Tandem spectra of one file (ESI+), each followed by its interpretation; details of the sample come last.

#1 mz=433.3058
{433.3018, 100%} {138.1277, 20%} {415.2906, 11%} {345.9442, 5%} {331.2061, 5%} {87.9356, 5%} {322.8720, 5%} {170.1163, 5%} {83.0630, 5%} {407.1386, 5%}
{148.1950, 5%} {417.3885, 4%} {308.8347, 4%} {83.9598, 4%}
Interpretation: No annotation. RT 5.0 min.

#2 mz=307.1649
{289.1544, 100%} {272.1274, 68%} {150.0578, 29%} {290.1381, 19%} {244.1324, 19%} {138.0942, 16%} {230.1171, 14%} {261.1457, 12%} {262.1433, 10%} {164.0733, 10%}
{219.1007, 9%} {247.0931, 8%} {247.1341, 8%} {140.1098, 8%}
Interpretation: Ion formula C16H23N2O4+; adduct and structure open. Confidence 0.98. RT 5.0 min.
Peak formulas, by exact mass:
290.1381 = C16H20NO4+ (loss of NH3)
289.1544 = C16H21N2O3+ (loss of H2O)
272.1274 = C16H18NO3+ (loss of H2O + NH3)
262.1433 = C15H20NO3+ (loss of CH3NO)
244.1324 = C15H18NO2+ (loss of CH5NO2)
230.1171 = C14H16NO2+ (loss of C2H7NO2)
219.1007 = C13H15O3+ (loss of C3H8N2O)

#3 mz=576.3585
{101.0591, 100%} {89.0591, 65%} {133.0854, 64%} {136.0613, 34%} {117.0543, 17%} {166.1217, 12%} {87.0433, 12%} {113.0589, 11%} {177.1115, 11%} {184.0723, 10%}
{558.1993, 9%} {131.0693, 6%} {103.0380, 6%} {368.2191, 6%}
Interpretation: Likely formula C25H50O13 ([M+NH4]+, ion C25H54NO13+). Confidence 0.94. RT 5.1 min.
Ranked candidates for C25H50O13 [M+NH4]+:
0.07 COC(=O)CCCOCCOCCOCCOCCOCCOCCOCCOCCOCCOCCO (in silico)
0.05 CCOC(=O)CCOCCOCCOCCOCCOCCOCCOCCOCCOCCOCCO
0.03 COCCOCCOCCOCCOCCOCCOCCOCCOCCOCCOCCC(=O)OC
0.85 not listed
Peak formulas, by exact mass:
184.0723 = C9H12O4+•
177.1115 = C8H17O4+
166.1217 = C10H16NO+
133.0854 = C6H13O3+
131.0693 = C6H11O3+
117.0543 = C5H9O3+
113.0589 = C6H9O2+
103.0380 = C4H7O3+
101.0591 = C5H9O2+
89.0591 = C4H9O2+
87.0433 = C4H7O2+

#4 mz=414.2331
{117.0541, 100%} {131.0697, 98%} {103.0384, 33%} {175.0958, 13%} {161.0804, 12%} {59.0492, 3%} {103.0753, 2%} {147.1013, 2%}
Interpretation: Likely formula C17H32O10 ([M+NH4]+, ion C17H36NO10+). Likely class: Carboxylic acids and derivatives. Confidence 0.98. RT 5.2 min.
Ranked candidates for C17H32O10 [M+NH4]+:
0.16 CCOC(=O)COCCOCCOCCOCCOCCOCC(=O)OC (in silico)
0.03 COC(=O)CCOCCOCCOCCOCCOCCOCCC(=O)O
0.81 not listed
Peak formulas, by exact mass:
175.0958 = C8H15O4+
161.0804 = C7H13O4+
131.0697 = C6H11O3+
117.0541 = C5H9O3+
103.0384 = C4H7O3+

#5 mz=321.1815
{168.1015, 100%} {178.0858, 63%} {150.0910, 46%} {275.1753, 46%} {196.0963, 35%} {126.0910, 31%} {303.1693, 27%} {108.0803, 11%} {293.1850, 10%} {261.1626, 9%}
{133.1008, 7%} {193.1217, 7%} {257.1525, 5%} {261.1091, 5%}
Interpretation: Ion formula C17H25N2O4+; adduct and structure open. Confidence 0.97. RT 5.2 min.
Peak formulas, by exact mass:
303.1693 = C17H23N2O3+ (loss of H2O)
293.1850 = C16H25N2O3+ (loss of CO)
275.1753 = C16H23N2O2+ (loss of CH2O2)
196.0963 = C10H14NO3+
193.1217 = C12H17O2+
178.0858 = C10H12NO2+
168.1015 = C9H14NO2+
150.0910 = C9H12NO+
133.1008 = C10H13+
126.0910 = C7H12NO+
108.0803 = C7H10N+

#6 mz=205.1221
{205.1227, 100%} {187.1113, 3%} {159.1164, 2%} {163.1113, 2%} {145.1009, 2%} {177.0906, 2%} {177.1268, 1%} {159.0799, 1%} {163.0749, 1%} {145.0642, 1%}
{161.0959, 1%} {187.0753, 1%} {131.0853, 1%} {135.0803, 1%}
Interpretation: Ion formula C13H17O2+; adduct and structure open. Confidence 1.00. RT 5.3 min.
Peak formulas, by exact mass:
205.1227 = C13H17O2+ precursor
187.1113 = C13H15O+ (loss of H2O)
177.1268 = C12H17O+ (loss of CO)
177.0906 = C11H13O2+ (loss of C2H4)
163.1113 = C11H15O+ (loss of C2H2O)
163.0749 = C10H11O2+ (loss of C3H6)
161.0959 = C11H13O+ (loss of C2H4O)
159.1164 = C12H15+ (loss of CH2O2)
159.0799 = C11H11O+ (loss of C2H6O)
145.1009 = C11H13+ (loss of C2H4O2)
145.0642 = C10H9O+ (loss of C3H8O)
135.0803 = C9H11O+ (loss of C4H6O)
131.0853 = C10H11+ (loss of C3H6O2)

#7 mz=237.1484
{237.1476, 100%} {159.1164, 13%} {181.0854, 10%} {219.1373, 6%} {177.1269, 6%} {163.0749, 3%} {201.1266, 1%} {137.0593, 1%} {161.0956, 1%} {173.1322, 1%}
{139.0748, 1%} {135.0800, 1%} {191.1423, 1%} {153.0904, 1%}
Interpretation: Ion formula C14H21O3+; adduct and structure open. Confidence 1.00. RT 5.4 min.
Peak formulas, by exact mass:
237.1476 = C14H21O3+ precursor
219.1373 = C14H19O2+ (loss of H2O)
201.1266 = C14H17O+ (loss of 2 H2O)
191.1423 = C13H19O+ (loss of CH2O2)
181.0854 = C10H13O3+ (loss of C4H8)
177.1269 = C12H17O+ (loss of C2H4O2)
173.1322 = C13H17+ (loss of CH2O2 + H2O)
163.0749 = C10H11O2+ (loss of C4H10O)
161.0956 = C11H13O+ (loss of C3H8O2)
159.1164 = C12H15+ (loss of C2H6O3)
153.0904 = C9H13O2+ (loss of C5H8O)
139.0748 = C8H11O2+ (loss of C6H10O)
137.0593 = C8H9O2+
135.0800 = C9H11O+

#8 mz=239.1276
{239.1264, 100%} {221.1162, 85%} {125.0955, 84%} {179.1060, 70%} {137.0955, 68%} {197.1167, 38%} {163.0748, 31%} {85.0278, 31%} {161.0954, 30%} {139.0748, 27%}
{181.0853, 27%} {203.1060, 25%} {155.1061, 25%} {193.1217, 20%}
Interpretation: Likely formula C13H18O4 ([M+H]+, ion C13H19O4+). Confidence 0.94. RT 5.4 min.
Peak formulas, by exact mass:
239.1264 = C13H19O4+ precursor
221.1162 = C13H17O3+ (loss of H2O)
203.1060 = C13H15O2+ (loss of 2 H2O)
197.1167 = C11H17O3+ (loss of C2H2O)
193.1217 = C12H17O2+ (loss of CH2O2)
181.0853 = C10H13O3+ (loss of C3H6O)
179.1060 = C11H15O2+ (loss of C2H4O2)
163.0748 = C10H11O2+ (loss of C3H8O2)
161.0954 = C11H13O+ (loss of C2H6O3)
155.1061 = C9H15O2+ (loss of C4H4O2)
139.0748 = C8H11O2+
137.0955 = C9H13O+
125.0955 = C8H13O+
85.0278 = C4H5O2+

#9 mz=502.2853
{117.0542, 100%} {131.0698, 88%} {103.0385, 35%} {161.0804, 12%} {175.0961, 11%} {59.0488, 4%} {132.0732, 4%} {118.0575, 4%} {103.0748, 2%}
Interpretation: Likely formula C21H40O12 ([M+NH4]+, ion C21H44NO12+). Likely class: Carboxylic acids and derivatives. Confidence 0.99. RT 5.5 min.
Ranked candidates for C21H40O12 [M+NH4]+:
0.20 CCOC(=O)COCCOCCOCCOCCOCCOCCOCCOCC(=O)OC (in silico)
0.80 not listed
Peak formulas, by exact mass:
175.0961 = C8H15O4+
161.0804 = C7H13O4+
131.0698 = C6H11O3+
117.0542 = C5H9O3+
103.0385 = C4H7O3+
59.0488 = C3H7O+

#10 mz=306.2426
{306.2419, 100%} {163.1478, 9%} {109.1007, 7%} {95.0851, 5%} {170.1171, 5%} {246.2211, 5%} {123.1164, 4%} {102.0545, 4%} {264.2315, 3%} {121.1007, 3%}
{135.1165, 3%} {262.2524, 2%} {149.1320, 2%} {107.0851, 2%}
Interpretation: Ion formula C19H32NO2+; adduct and structure open. Confidence 0.99. RT 5.5 min.
Peak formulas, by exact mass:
306.2419 = C19H32NO2+ precursor
264.2315 = C17H30NO+ (loss of C2H2O)
262.2524 = C18H32N+ (loss of CO2)
246.2211 = C17H28N+ (loss of C2H4O2)
170.1171 = C9H16NO2+
163.1478 = C12H19+
149.1320 = C11H17+
135.1165 = C10H15+
123.1164 = C9H15+
121.1007 = C9H13+
109.1007 = C8H13+
107.0851 = C8H11+
102.0545 = C4H8NO2+
95.0851 = C7H11+

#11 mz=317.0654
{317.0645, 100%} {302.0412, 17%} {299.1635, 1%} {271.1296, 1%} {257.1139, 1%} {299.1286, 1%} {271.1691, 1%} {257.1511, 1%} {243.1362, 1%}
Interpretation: Ion formula C16H13O7+; adduct and structure open. Likely class: Flavonoids. Confidence 1.00. RT 5.6 min.
Peak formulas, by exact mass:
317.0645 = C16H13O7+ precursor
302.0412 = C15H10O7+•

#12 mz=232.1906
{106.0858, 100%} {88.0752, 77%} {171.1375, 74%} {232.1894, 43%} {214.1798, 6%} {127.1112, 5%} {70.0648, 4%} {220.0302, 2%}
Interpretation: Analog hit: Lauryl diethanolamide | CCCCCCCCCCCC(=O)N(CCO)CCO | [M+H]+ | delta -56.0626 | -C4H8. (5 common, 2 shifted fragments) Formula C12H25NO3, [M+H]+. Probably C4H8 fewer (shorter chain); the site is not known. The link is tentative. RT 5.7 min.
Peak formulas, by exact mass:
232.1894 = C12H26NO3+ precursor
214.1798 = C12H24NO2+ (loss of H2O)
171.1375 = C10H19O2+ (loss of C2H7NO)
106.0858 = C4H12NO2+
88.0752 = C4H10NO+
70.0648 = C4H8N+

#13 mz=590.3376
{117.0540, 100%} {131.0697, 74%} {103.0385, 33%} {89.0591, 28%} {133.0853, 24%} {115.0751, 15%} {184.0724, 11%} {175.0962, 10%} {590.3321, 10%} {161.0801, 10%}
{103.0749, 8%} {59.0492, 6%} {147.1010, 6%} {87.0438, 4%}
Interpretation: Likely formula C25H48O14 ([M+NH4]+, ion C25H52NO14+). Likely class: Carboxylic acids and derivatives. Confidence 0.98. RT 5.8 min.
Ranked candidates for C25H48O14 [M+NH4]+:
0.15 CCOC(=O)COCCOCCOCCOCCOCCOCCOCCOCCOCCOCC(=O)OC (in silico)
0.85 not listed
Peak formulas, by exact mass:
590.3321 = C25H52NO14+ precursor
184.0724 = C9H12O4+•
175.0962 = C8H15O4+
161.0801 = C7H13O4+
147.1010 = C7H15O3+
133.0853 = C6H13O3+
131.0697 = C6H11O3+
117.0540 = C5H9O3+
115.0751 = C6H11O2+
103.0749 = C5H11O2+
103.0385 = C4H7O3+
89.0591 = C4H9O2+
87.0438 = C4H7O2+
59.0492 = C3H7O+

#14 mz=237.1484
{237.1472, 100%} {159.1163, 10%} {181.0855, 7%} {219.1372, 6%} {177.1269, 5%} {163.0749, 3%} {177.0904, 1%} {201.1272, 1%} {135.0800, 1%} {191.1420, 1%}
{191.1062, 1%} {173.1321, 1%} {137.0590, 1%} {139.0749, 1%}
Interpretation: Ion formula C14H21O3+; adduct and structure open. Confidence 1.00. RT 5.8 min.
Peak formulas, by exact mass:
237.1472 = C14H21O3+ precursor
219.1372 = C14H19O2+ (loss of H2O)
201.1272 = C14H17O+ (loss of 2 H2O)
191.1420 = C13H19O+ (loss of CH2O2)
191.1062 = C12H15O2+ (loss of C2H6O)
181.0855 = C10H13O3+ (loss of C4H8)
177.1269 = C12H17O+ (loss of C2H4O2)
177.0904 = C11H13O2+ (loss of C3H8O)
173.1321 = C13H17+ (loss of CH2O2 + H2O)
163.0749 = C10H11O2+ (loss of C4H10O)
159.1163 = C12H15+ (loss of C2H6O3)
139.0749 = C8H11O2+ (loss of C6H10O)
137.0590 = C8H9O2+
135.0800 = C9H11O+

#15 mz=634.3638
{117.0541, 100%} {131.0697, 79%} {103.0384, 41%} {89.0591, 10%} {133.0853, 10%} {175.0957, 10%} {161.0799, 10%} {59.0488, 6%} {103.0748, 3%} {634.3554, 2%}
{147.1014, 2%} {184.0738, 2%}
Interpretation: Likely formula C27H52O15 ([M+NH4]+, ion C27H56NO15+). Likely class: Carboxylic acids and derivatives. Confidence 0.97. RT 5.9 min.
Ranked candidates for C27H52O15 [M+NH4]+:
0.17 COC(=O)COCCOCCOCCOCCOCCOCCOCCOCCOCCOCCOCCOC(C)=O
0.14 COC(=O)CCOCCOCCOCCOCCOCCOCCOCCOCCOCCOCCOCC(=O)OC
0.13 CCOC(=O)COCCOCCOCCOCCOCCOCCOCCOCCOCCOCCOCC(=O)OC (in silico)
0.56 not listed
Peak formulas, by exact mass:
634.3554 = C27H56NO15+ precursor
175.0957 = C8H15O4+
161.0799 = C7H13O4+
133.0853 = C6H13O3+
131.0697 = C6H11O3+
117.0541 = C5H9O3+
103.0384 = C4H7O3+
89.0591 = C4H9O2+
59.0488 = C3H7O+

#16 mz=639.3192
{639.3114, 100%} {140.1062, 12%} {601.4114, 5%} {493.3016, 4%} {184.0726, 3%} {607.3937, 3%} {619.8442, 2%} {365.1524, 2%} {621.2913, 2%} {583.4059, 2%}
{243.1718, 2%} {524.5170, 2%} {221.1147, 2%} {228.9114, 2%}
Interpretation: Not annotated. RT 5.9 min.

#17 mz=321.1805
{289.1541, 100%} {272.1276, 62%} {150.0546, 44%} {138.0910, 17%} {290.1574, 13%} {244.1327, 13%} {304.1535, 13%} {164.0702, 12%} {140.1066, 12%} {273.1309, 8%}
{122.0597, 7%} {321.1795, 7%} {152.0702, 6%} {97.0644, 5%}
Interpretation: Likely formula C17H24N2O4 ([M+H]+, ion C17H25N2O4+). Confidence 0.86. RT 5.9 min.
Peak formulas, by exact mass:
321.1795 = C17H25N2O4+ precursor
304.1535 = C17H22NO4+ (loss of NH3)
289.1541 = C16H21N2O3+ (loss of CH4O)
272.1276 = C16H18NO3+ (loss of CH7NO)
244.1327 = C15H18NO2+ (loss of C2H7NO2)
164.0702 = C9H10NO2+
152.0702 = C8H10NO2+
150.0546 = C8H8NO2+
140.1066 = C8H14NO+
138.0910 = C8H12NO+
122.0597 = C7H8NO+
97.0644 = C6H9O+

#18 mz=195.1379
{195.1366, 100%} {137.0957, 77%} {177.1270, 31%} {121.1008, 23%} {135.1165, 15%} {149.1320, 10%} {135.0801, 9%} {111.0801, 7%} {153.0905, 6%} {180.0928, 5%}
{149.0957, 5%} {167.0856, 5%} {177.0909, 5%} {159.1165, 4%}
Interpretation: Ion formula C12H19O2+; adduct and structure open. Confidence 1.00. RT 6.0 min.
Peak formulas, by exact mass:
195.1366 = C12H19O2+ precursor
177.1270 = C12H17O+ (loss of H2O)
159.1165 = C12H15+ (loss of 2 H2O)
153.0905 = C9H13O2+ (loss of C3H6)
149.1320 = C11H17+ (loss of CH2O2)
149.0957 = C10H13O+ (loss of C2H6O)
137.0957 = C9H13O+ (loss of C3H6O)
135.1165 = C10H15+ (loss of C2H4O2)
135.0801 = C9H11O+ (loss of C3H8O)
121.1008 = C9H13+ (loss of C3H6O2)
111.0801 = C7H11O+ (loss of C5H8O)

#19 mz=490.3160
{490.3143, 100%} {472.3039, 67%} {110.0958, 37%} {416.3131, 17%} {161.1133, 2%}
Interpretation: Ion formula C28H44NO6+; adduct and structure open. Confidence 0.99. RT 6.1 min.
Ranked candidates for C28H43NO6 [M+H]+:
0.18 Borrelidin, CC1CC(C)CC(C)C(O)C(C#N)=CC=CCC(C2CCCC2C(=O)O)OC(=O)CC(O)C(C)C1
0.82 not listed
Peak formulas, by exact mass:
490.3143 = C28H44NO6+ precursor
472.3039 = C28H42NO5+ (loss of H2O)
110.0958 = C7H12N+

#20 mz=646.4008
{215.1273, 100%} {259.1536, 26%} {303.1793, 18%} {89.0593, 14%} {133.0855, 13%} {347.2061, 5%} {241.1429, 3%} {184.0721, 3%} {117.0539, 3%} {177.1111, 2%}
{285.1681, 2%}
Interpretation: Likely formula C29H56O14 ([M+NH4]+, ion C29H60NO14+). Confidence 0.97. RT 6.1 min.
Ranked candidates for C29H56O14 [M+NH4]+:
0.16 O=C(O)CCCCCCCC(=O)OCCOCCOCCOCCOCCOCCOCCOCCOCCOCCO (in silico)
0.84 not listed
Peak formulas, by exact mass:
347.2061 = C17H31O7+
303.1793 = C15H27O6+
259.1536 = C13H23O5+
215.1273 = C11H19O4+
133.0855 = C6H13O3+
89.0593 = C4H9O2+

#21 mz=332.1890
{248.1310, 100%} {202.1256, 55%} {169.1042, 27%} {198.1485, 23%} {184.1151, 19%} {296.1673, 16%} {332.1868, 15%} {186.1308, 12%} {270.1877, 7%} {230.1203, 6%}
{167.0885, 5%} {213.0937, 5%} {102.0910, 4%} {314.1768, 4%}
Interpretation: Likely formula C16H29NO4S ([M+H]+, ion C16H30NO4S+). Confidence 0.92. RT 6.1 min.
Peak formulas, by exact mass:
332.1868 = C16H30NO4S+ precursor
296.1673 = C16H26NO2S+ (loss of 2 H2O)
270.1877 = C15H28NOS+ (loss of CH2O3)
248.1310 = C11H22NO3S+ (loss of C5H8O)
230.1203 = C11H20NO2S+
213.0937 = C11H17O2S+
202.1256 = C10H20NOS+
198.1485 = C11H20NO2+
186.1308 = C10H20NS+
184.1151 = C10H18NS+
169.1042 = C10H17S+
167.0885 = C10H15S+

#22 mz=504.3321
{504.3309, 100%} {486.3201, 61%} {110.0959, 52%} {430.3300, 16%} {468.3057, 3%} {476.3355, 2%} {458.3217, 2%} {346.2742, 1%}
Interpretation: Likely formula C29H45NO6 ([M+H]+, ion C29H46NO6+). Confidence 0.92. RT 6.2 min.
Peak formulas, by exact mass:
504.3309 = C29H46NO6+ precursor
486.3201 = C29H44NO5+ (loss of H2O)
430.3300 = C27H44NO3+ (loss of C2H2O3)
110.0959 = C7H12N+

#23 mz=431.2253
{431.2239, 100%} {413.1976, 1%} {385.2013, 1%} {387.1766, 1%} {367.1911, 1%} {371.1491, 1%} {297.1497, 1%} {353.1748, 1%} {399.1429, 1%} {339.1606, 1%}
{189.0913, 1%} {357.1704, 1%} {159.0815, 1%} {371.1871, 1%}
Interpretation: No annotation. RT 6.3 min.

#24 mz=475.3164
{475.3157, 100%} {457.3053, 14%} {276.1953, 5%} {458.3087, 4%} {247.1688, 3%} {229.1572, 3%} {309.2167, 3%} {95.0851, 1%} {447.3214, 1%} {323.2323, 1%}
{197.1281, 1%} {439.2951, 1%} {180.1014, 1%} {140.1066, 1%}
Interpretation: Ion formula C27H43N2O5+; adduct and structure open. Confidence 0.99. RT 6.3 min.
Peak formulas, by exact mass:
475.3157 = C27H43N2O5+ precursor
457.3053 = C27H41N2O4+ (loss of H2O)
447.3214 = C26H43N2O4+ (loss of CO)
439.2951 = C27H39N2O3+ (loss of 2 H2O)
323.2323 = C18H31N2O3+
309.2167 = C17H29N2O3+
276.1953 = C17H26NO2+
247.1688 = C16H23O2+
229.1572 = C16H21O+
197.1281 = C10H17N2O2+
180.1014 = C10H14NO2+
140.1066 = C8H14NO+
95.0851 = C7H11+

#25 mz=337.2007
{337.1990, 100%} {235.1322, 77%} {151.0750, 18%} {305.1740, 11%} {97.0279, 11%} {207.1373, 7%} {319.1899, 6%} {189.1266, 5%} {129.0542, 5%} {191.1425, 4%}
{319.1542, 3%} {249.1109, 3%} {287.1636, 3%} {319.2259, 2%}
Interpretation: Ion formula C19H29O5+; adduct and structure open. Confidence 1.00. RT 6.3 min.
Peak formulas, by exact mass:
337.1990 = C19H29O5+ precursor
319.1899 = C19H27O4+ (loss of H2O)
305.1740 = C18H25O4+ (loss of CH4O)
235.1322 = C14H19O3+
207.1373 = C13H19O2+
191.1425 = C13H19O+
189.1266 = C13H17O+
151.0750 = C9H11O2+
129.0542 = C6H9O3+
97.0279 = C5H5O2+

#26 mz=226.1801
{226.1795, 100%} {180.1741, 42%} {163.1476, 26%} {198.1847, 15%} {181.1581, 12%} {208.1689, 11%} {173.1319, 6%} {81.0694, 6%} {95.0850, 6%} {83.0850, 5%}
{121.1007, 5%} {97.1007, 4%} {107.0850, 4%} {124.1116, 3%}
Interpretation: Ion formula C13H24NO2+; adduct and structure open. Confidence 1.00. RT 6.4 min.
Peak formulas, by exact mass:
226.1795 = C13H24NO2+ precursor
208.1689 = C13H22NO+ (loss of H2O)
198.1847 = C12H24NO+ (loss of CO)
181.1581 = C12H21O+ (loss of CH3NO)
180.1741 = C12H22N+ (loss of CH2O2)
173.1319 = C13H17+ (loss of 2 H2O + NH3)
163.1476 = C12H19+ (loss of CH5NO2)
124.1116 = C8H14N+
121.1007 = C9H13+
107.0850 = C8H11+
97.1007 = C7H13+
95.0850 = C7H11+
83.0850 = C6H11+
81.0694 = C6H9+

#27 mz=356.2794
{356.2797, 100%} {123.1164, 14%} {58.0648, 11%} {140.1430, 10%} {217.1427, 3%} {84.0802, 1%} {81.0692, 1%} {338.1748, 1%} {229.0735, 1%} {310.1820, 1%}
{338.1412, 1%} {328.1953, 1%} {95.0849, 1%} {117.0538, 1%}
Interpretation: Ion formula C20H38NO4+; adduct and structure open. Likely class: Fatty Acyls. Confidence 1.00. RT 6.5 min.
Peak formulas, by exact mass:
356.2797 = C20H38NO4+ precursor
217.1427 = C11H21O4+
140.1430 = C9H18N+
123.1164 = C9H15+
84.0802 = C5H10N+
81.0692 = C6H9+
58.0648 = C3H8N+

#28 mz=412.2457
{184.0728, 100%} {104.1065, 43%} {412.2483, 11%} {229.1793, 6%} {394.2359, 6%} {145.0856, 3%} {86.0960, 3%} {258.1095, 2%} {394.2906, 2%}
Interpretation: Fragments are those of a lysophosphatidylcholine. Mass fits LPC 10:0, C18H38NO7P, as [M+H]+. RT 6.6 min.
Peak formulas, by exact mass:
412.2483 = C18H39NO7P+ precursor
229.1793 = C13H25O3+
184.0728 = C5H15NO4P+
104.1065 = C5H14NO+

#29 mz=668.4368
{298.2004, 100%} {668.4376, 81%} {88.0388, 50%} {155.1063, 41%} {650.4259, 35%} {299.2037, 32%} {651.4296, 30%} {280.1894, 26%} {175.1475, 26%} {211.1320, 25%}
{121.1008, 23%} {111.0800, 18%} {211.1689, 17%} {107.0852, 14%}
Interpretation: Ion formula C36H62NO10+; adduct and structure open. Confidence 0.93. RT 6.6 min.
Peak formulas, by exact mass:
668.4376 = C36H62NO10+ precursor
650.4259 = C36H60NO9+ (loss of H2O)
298.2004 = C16H28NO4+
280.1894 = C16H26NO3+
211.1689 = C13H23O2+
211.1320 = C12H19O3+
175.1475 = C13H19+
155.1063 = C9H15O2+
121.1008 = C9H13+
111.0800 = C7H11O+
107.0852 = C8H11+
88.0388 = C3H6NO2+

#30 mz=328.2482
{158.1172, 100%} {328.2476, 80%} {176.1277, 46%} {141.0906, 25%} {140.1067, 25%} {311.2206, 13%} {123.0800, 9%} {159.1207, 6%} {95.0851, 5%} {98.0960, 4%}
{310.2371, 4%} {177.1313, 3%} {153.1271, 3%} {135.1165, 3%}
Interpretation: [M+H]+ of C18H33NO4; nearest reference CC(C)CC1NC(=O)CCCCCCCC(C)OC(=O)CC1O, or a close isomer. RT 6.7 min.
Peak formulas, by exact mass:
328.2476 = C18H34NO4+ precursor
310.2371 = C18H32NO3+ (loss of H2O)
176.1277 = C8H18NO3+
158.1172 = C8H16NO2+
140.1067 = C8H14NO+
135.1165 = C10H15+
123.0800 = C8H11O+

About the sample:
Source given for the study: environmental samples
Instrument: LTQ Orbitrap Elite
Run details: material: seawater or river water; setting: surf zone; extract: PPL solid-phase extraction; method: LC-MS/MS positive mode, LTQ Orbitrap Elite; site: Imperial Beach; latitude and longitude as deposited: 32.58 N, 117.13 W
Dataset: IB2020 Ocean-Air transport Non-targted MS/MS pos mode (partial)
